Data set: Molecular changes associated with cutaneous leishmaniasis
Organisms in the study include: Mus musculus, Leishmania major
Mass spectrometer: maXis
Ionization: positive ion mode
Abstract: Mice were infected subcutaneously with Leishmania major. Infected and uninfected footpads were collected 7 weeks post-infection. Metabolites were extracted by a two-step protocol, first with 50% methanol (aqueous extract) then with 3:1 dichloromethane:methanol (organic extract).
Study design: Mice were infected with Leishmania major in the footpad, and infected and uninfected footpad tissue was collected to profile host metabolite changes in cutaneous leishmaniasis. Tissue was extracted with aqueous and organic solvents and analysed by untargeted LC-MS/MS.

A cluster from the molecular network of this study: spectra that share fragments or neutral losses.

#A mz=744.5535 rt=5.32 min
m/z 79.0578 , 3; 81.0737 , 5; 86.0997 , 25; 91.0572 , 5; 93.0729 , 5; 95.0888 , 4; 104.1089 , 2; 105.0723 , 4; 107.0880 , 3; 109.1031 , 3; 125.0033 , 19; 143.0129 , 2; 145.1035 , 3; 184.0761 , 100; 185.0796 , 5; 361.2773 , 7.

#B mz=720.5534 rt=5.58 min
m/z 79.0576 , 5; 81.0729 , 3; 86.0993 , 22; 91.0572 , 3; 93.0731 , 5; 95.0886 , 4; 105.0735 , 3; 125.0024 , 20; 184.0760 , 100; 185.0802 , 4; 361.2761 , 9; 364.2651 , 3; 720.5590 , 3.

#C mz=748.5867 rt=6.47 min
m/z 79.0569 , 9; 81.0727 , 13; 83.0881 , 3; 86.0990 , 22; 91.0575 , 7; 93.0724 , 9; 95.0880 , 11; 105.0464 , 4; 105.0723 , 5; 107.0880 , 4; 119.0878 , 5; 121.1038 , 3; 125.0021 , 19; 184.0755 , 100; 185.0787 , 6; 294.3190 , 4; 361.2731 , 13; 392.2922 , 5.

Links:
A vs B: delta m/z 24.0001, +C2
C vs B: delta m/z 28.0333, +C2H4

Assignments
A: Ion C41H79NO8P+, likely [M+H]+ of C41H78NO8P; structure open.
B: Assigned ions: 361.2761 C23H37O3+, 184.0760 C12H10NO+. The ion is C39H79NO8P+. Class: Glycerophospholipids. (p = 1.00)
C: phosphatidylcholine; PC 33:0; C41H82NO8P; [M+H]+. Only the total of carbons and double bonds is known.
